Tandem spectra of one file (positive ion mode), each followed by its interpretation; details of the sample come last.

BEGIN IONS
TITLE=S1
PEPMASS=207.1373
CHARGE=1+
207.1372 999 C13H19O2+ (precursor)
189.1268 166
171.1161 100
165.1269 107
161.1315 105
161.0956 45
156.0929 70
150.1031 50
149.0957 836 C10H13O+
147.1163 203
147.0797 50
145.1006 81
143.0850 53 C11H11+
137.0957 51 C9H13O+
133.1006 47
131.0854 201 C10H11+
123.0801 119 C8H11O+
121.1009 143 C9H13+
121.0645 57 C8H9O+
119.0854 180 C9H11+
115.9639 72
109.1015 48 C8H13+
109.0648 91 C7H9O+
107.0857 242 C8H11+
105.0699 290 C8H9+
99.0443 380 C5H7O2+
97.0649 65 C6H9O+
95.0860 99 C7H11+
95.0494 113 C6H7O+
93.0702 134 C7H9+
91.0545 83 C7H7+
81.0703 153 C6H9+
79.0547 91 C6H7+
71.0497 130 C4H7O+
69.0704 52 C5H9+
69.0341 537 C4H5O+
END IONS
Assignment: Ion formula C13H19O2+; adduct and structure open. RT = 2.3 min

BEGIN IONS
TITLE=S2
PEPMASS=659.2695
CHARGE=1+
559.2161 129
541.2054 113
517.2087 80 C27H33O10+
513.2108 94
499.1950 181
481.1859 236 C27H29O8+
467.1695 297 C26H27O8+
463.1737 99
457.1846 146
453.1907 464 C26H29O7+
449.1589 427
439.1751 152 C25H27O7+
431.1484 222
421.1646 340 C25H25O6+
413.1382 73
403.1545 240 C25H23O5+
393.1694 135 C24H25O5+
389.1391 71 C24H21O5+
385.1437 121
375.1597 169 C24H23O4+
361.1454 95 C23H21O4+
357.1469 135
347.1641 77 C23H23O3+
343.1321 67
333.1491 63 C22H21O3+
329.1536 107 C23H21O2+
319.1329 58 C21H19O3+
315.1386 87 C22H19O2+
301.1228 57 C21H17O2+
287.1428 62 C21H19O+
155.0705 187 C8H11O3+
153.0912 117 C9H13O2+
127.0753 60 C7H11O2+
113.0601 214 C6H9O2+
83.0498 999 C5H7O+
55.0552 475 C4H7+
END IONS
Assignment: Likely formula C34H42O13 ([M+H]+, ion C34H43O13+). RT = 3.0 min.
Ranked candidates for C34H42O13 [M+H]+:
  CC=C(C)C(=O)OC1C2(O)C=C3C4CC(=O)OC(C5=CC(O)OC5=O)C4(C)CCC3C(C)(C2=O)C(C(OC(C)=O)C(=O)OC)C1(C)C (in silico) 13%
  something else 87%

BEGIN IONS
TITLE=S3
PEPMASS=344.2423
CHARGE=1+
153.0908 39
151.1110 21
151.0749 126 C9H11O2+
149.0958 151 C10H13O+
147.1164 78 C11H15+
145.1010 56 C11H13+
143.0855 21
135.0801 50 C9H11O+
133.1009 101 C10H13+
131.0852 180 C10H11+
123.0803 47 C8H11O+
121.1010 46 C9H13+
119.0854 95 C9H11+
117.0697 25
111.0806 22
109.1014 81 C8H13+
109.0649 329 C7H9O+
107.0856 169 C8H11+
105.0701 150 C8H9+
99.0444 133 C5H7O2+
97.0651 66 C6H9O+
95.0859 68 C7H11+
95.0494 999 C6H7O+
93.0703 108 C7H9+
91.0546 112 C7H7+
85.0652 65 C5H9O+
83.0496 136 C5H7O+
81.0704 196 C6H9+
79.0547 105 C6H7+
71.0499 99 C4H7O+
69.0706 40
67.0548 61 C5H7+
55.0549 47 C4H7+
END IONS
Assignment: Likely formula C18H30O5 ([M+NH4]+, ion C18H34NO5+). RT = 2.5 min

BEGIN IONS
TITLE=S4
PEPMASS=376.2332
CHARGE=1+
157.1016 28
153.0911 38
151.0755 60 C9H11O2+
149.0963 40 C10H13O+
145.1011 43 C11H13+
135.0806 41 C9H11O+
133.1016 35
131.0856 97 C10H11+
123.0807 39
121.1014 27
119.0858 70 C9H11+
117.0704 51 C9H9+
109.1017 30
109.0653 259 C7H9O+
107.0861 112 C8H11+
107.0494 37
105.0704 147 C8H9+
101.0601 47 C5H9O2+
99.0446 124 C5H7O2+
97.0657 53 C6H9O+
95.0860 65 C7H11+
95.0497 999 C6H7O+
93.0705 124 C7H9+
91.0549 139 C7H7+
85.0654 43 C5H9O+
84.0578 35
83.0499 172 C5H7O+
81.0706 171 C6H9+
79.0551 161 C6H7+
71.0502 71 C4H7O+
69.0707 39
67.0551 90 C5H7+
59.0499 32
55.0552 75 C4H7+
55.0188 27
END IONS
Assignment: Likely formula C18H30O7 ([M+NH4]+, ion C18H34NO7+). RT = 2.8 min

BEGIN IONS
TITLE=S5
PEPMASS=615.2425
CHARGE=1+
615.2411 74 C32H39O12+ (precursor)
597.2322 109
533.2020 21
515.1905 198
497.1783 72
487.1961 45 C26H31O9+
479.1677 32
469.1830 52
453.1900 24
451.1744 86
447.1427 36
419.1486 25
409.1636 26
391.1536 25
345.1483 23
83.0498 999 C5H7O+
55.0551 410 C4H7+
END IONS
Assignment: Ion formula C32H39O12+; adduct and structure open. RT = 2.7 min

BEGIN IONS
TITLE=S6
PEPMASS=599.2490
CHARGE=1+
599.2436 32 C32H39O11+ (precursor)
499.1956 100 C27H31O9+
481.1873 81 C27H29O8+
467.1703 53 C26H27O8+
449.1603 116 C26H25O7+
421.1637 28
411.1823 28
403.1567 25
393.1688 24
149.0966 20
83.0500 999 C5H7O+
55.0553 413 C4H7+
END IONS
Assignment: Ion formula C32H39O11+; adduct and structure open. RT = 2.9 min

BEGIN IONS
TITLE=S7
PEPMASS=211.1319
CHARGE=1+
211.1316 258 C12H19O3+ (precursor)
193.1219 555
175.1477 43
175.1115 272 C12H15O+
157.1011 199 C12H13+
153.0904 38
149.0954 121
147.1165 217 C11H15+
133.1010 194 C10H13+
131.0852 154 C10H11+
129.0700 136 C10H9+
121.1010 126 C9H13+
119.0853 258 C9H11+
111.0807 155 C7H11O+
109.0647 124 C7H9O+
107.0857 294 C8H11+
107.0493 45 C7H7O+
105.0700 348 C8H9+
99.0441 197 C5H7O2+
97.1013 82 C7H13+
97.0652 43 C6H9O+
95.0857 137 C7H11+
95.0493 344 C6H7O+
93.0702 254 C7H9+
91.0545 277 C7H7+
83.0860 345 C6H11+
83.0496 515 C5H7O+
81.0704 340 C6H9+
81.0340 999 C5H5O+
79.0546 297 C6H7+
71.0497 182 C4H7O+
69.0705 101 C5H9+
69.0341 95 C4H5O+
67.0549 240 C5H7+
57.0342 43 C3H5O+
55.0550 249 C4H7+
END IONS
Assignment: Ion formula C12H19O3+; adduct and structure open. RT = 2.1 min.
Ranked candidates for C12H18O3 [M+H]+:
  2-furan-octanoic acid, O=C(O)CCCCCCCc1ccco1 29%
  something else 71%

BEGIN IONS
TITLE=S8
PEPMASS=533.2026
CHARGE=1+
533.2024 496 C27H33O11+ (precursor)
515.1924 389 C27H31O10+
497.1811 276 C27H29O9+
487.1950 143
483.1633 95
479.1703 126 C27H27O8+
469.1861 184 C26H29O8+
465.1547 164 C26H25O8+
455.1709 182 C25H27O8+
451.1745 112
437.1573 178
427.1750 149 C24H27O7+
419.1486 155 C25H23O6+
409.1661 249 C24H25O6+
391.1549 209 C24H23O5+
381.1701 106 C23H25O5+
377.1375 100
373.1444 96 C24H21O4+
363.1606 125 C23H23O4+
321.1492 102 C21H21O3+
303.1378 54 C21H19O2+
201.0915 95 C13H13O2+
191.0707 168 C11H11O3+
183.0805 55 C13H11O+
173.0963 86 C12H13O+
163.0757 149 C10H11O2+
155.0707 999 C8H11O3+
147.0808 125 C10H11O+
135.0805 124 C9H11O+
127.0757 246 C7H11O2+
123.0445 104 C7H7O2+
113.0603 98 C6H9O2+
95.0500 169 C6H7O+
93.0706 102 C7H9+
91.0551 94 C7H7+
83.0499 211 C5H7O+
END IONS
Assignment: Ion formula C27H33O11+; adduct and structure open. RT = 2.8 min

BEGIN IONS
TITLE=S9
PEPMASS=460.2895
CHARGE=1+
169.1006 36
157.1007 47
151.1115 56 C10H15O+
151.0753 49 C9H11O2+
147.0805 37
145.1014 120 C11H13+
142.0770 33
135.0802 115 C9H11O+
133.1014 226 C10H13+
131.0856 185 C10H11+
125.0962 108 C8H13O+
123.1166 33
123.0802 43 C8H11O+
121.1011 70 C9H13+
121.0649 56 C8H9O+
119.0857 144 C9H11+
117.0697 41 C9H9+
109.0649 226 C7H9O+
107.0859 314 C8H11+
107.0489 33
105.0762 35
105.0703 270 C8H9+
99.0444 65 C5H7O2+
95.0858 160 C7H11+
95.0496 999 C6H7O+
93.0701 310 C7H9+
91.0546 313 C7H7+
85.0652 44 C5H9O+
83.0496 242 C5H7O+
81.0705 305 C6H9+
79.0548 236 C6H7+
71.0498 136 C4H7O+
69.0706 52 C5H9+
67.0548 142 C5H7+
59.0499 54 C3H7O+
55.0550 101 C4H7+
END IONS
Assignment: Likely formula C23H38O8 ([M+NH4]+, ion C23H42NO8+). RT = 3.0 min

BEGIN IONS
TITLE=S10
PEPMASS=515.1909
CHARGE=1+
515.1924 370 C27H31O10+ (precursor)
497.1794 240
479.1703 83 C27H27O8+
469.1847 133
465.1546 92 C26H25O8+
455.1696 145 C25H27O8+
447.1427 46
437.1585 120
427.1741 125
423.1820 34
419.1474 100
409.1660 168 C24H25O6+
391.1537 52 C24H23O5+
373.1444 41 C24H21O4+
345.1491 84 C23H21O3+
331.1318 47
321.1484 35
251.1075 39
247.1116 35
225.0917 39
209.0970 46 C15H13O+
203.0694 34
159.0813 36
155.0704 999 C8H11O3+
127.0757 242 C7H11O2+
125.0599 49 C7H9O2+
123.0441 110 C7H7O2+
121.0652 51 C8H9O+
107.0860 43 C8H11+
105.0704 45 C8H9+
95.0498 191 C6H7O+
93.0705 121 C7H9+
91.0550 44 C7H7+
83.0499 143 C5H7O+
67.0551 51 C5H7+
55.0552 42 C4H7+
END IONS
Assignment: Ion formula C27H31O10+; adduct and structure open. RT = 2.8 min

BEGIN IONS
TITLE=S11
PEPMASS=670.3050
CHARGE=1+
670.3007 27
635.2695 445 C32H43O13+
617.2589 112 C32H41O12+
535.2161 234
517.2059 313
499.1970 127
489.2108 55
485.1834 70
481.1843 51
475.1939 24
471.1992 80
459.2008 85 C25H31O8+
457.1870 110
453.1903 26
439.1749 83
429.1907 32
421.1656 68
411.1799 27
403.1512 26
387.1808 23
379.1540 29
375.1578 24
351.1589 29
337.1422 55
333.1486 28
323.1654 69 C21H23O3+
309.1490 29
305.1552 26
291.1381 28
281.1527 23
225.0912 26
177.0914 67 C11H13O2+
165.0911 29
149.0960 88 C10H13O+
83.0498 999 C5H7O+
55.0551 360 C4H7+
END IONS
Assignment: Likely formula C32H44O14 ([M+NH4]+, ion C32H48NO14+). RT = 2.7 min

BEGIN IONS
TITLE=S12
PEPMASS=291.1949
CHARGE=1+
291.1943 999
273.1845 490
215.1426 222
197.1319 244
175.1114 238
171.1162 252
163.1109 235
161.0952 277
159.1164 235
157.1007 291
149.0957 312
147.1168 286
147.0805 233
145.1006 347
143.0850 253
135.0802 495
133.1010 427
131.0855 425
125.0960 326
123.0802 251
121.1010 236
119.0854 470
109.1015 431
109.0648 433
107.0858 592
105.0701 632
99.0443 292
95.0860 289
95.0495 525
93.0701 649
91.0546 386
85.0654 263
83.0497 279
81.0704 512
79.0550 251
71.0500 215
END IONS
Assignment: No confident match or formula. RT = 2.4 min

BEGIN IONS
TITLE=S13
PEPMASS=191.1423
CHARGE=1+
191.1423 999 C13H19O+ (precursor)
173.1318 582
173.0970 21
163.1112 22
158.1085 111
149.1319 183
149.0959 161 C10H13O+
147.1163 224
145.1005 173
140.9979 21
135.0801 410 C9H11O+
133.1007 639 C10H13+
131.0851 516 C10H11+
123.0801 398 C8H11O+
121.1009 549 C9H13+
121.0644 85 C8H9O+
119.0854 166 C9H11+
117.0700 20
111.0805 23
109.1012 545 C8H13+
109.0649 290 C7H9O+
107.0855 505 C8H11+
105.0699 343 C8H9+
97.0647 77 C6H9O+
95.0859 151 C7H11+
95.0494 130 C6H7O+
93.0699 154 C7H9+
91.0544 88 C7H7+
85.0653 143 C5H9O+
81.0703 145 C6H9+
79.0546 71 C6H7+
71.0497 396 C4H7O+
69.0706 54 C5H9+
69.0340 36 C4H5O+
67.0550 149 C5H7+
57.0708 23
END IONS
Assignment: Ion formula C13H19O+; adduct and structure open. RT = 2.3 min

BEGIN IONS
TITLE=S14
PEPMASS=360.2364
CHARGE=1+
159.1156 78
157.1006 205
151.1107 102
149.1319 685
149.0953 160
147.1160 100
145.1005 178
143.0846 70
135.0797 184
133.1006 471 C10H13+
131.0848 297
129.0693 69
127.0749 307 C7H11O2+
125.0955 215 C8H13O+
123.0802 183 C8H11O+
121.1007 469 C9H13+
121.0649 78 C8H9O+
119.0851 202 C9H11+
111.0801 77 C7H11O+
109.1011 252 C8H13+
109.0645 666 C7H9O+
107.0854 999 C8H11+
105.0697 559 C8H9+
97.0649 209 C6H9O+
95.0854 387 C7H11+
95.0494 374 C6H7O+
93.0699 578 C7H9+
91.0544 314 C7H7+
85.0651 355 C5H9O+
83.0496 297 C5H7O+
81.0703 737 C6H9+
79.0546 314 C6H7+
71.0495 87 C4H7O+
69.0704 358 C5H9+
67.0547 163 C5H7+
55.0549 100 C4H7+
END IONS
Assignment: Likely formula C18H30O6 ([M+NH4]+, ion C18H34NO6+). RT = 2.4 min

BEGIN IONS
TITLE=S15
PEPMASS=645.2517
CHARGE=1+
645.2516 999 C31H42NaO13+ (precursor)
585.2299 660 C29H38NaO11+
541.2415 34 C28H38NaO9+
485.1789 144 C24H30NaO9+
457.1838 377 C23H30NaO8+
441.1898 59 C23H30NaO7+
328.3872 16
117.1128 14
91.9722 14
END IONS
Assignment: Likely formula C31H42O13 ([M+Na]+, ion C31H42NaO13+). RT = 2.5 min

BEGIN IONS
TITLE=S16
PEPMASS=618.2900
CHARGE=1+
601.2635 141
583.2539 48 C32H39O10+
555.2576 303
501.2113 555 C27H33O9+
483.2003 253
465.1899 129
455.2064 134 C26H31O7+
451.1752 146
447.1791 42
437.1947 66
433.1627 81
423.1783 120
419.1846 38
409.1619 43
405.1695 139
395.1840 54
391.1519 85
387.1580 52
377.1757 77 C24H25O4+
371.1859 85 C22H27O5+
359.1644 37
345.1487 49
339.1593 50 C21H23O4+
335.1636 34
321.1484 46 C21H21O3+
317.1528 44
311.1638 57 C20H23O3+
293.1528 36
279.1371 67
237.1272 49 C17H17O+
197.1171 59 C11H17O3+
165.0907 34
147.0802 57 C10H11O+
123.0805 43 C8H11O+
83.0497 999 C5H7O+
55.0551 286 C4H7+
END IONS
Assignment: Likely formula C32H40O11 ([M+NH4]+, ion C32H44NO11+). RT = 3.0 min

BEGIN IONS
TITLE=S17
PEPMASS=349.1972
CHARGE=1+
349.1966 999 C15H29N2O7+ (precursor)
331.1866 74 C15H27N2O6+
317.1709 438 C14H25N2O6+
296.8554 15
291.1566 15
283.0892 17
261.1449 26 C11H21N2O5+
233.1138 259 C9H17N2O5+
217.1198 18 C9H17N2O4+
193.0804 14
177.0878 191 C6H13N2O4+
149.0570 17
120.0539 53
119.0845 16
107.0854 19 C8H11+
95.0484 15
83.0494 14
80.0237 19
79.0215 25
END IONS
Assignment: Level 4: C15H28N2O7 | [M+H]+. RT = 2.4 min

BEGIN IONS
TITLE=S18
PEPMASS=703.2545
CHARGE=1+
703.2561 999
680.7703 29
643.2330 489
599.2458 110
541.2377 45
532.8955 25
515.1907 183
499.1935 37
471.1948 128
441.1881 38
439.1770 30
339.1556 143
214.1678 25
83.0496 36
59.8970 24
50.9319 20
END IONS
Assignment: No annotation. RT = 2.4 min

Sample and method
Species: Astrotrichilia valiandra
Instrument: Q Exactive
Study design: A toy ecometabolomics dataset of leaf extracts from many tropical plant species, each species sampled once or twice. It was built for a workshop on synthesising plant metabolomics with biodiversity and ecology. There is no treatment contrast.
Sample: material: leaves; extract: ethyl acetate (100%); method: Q Exactive, reverse phase C18, ESI positive
Dataset: sdiv ecometabolomics toydataset
Accession: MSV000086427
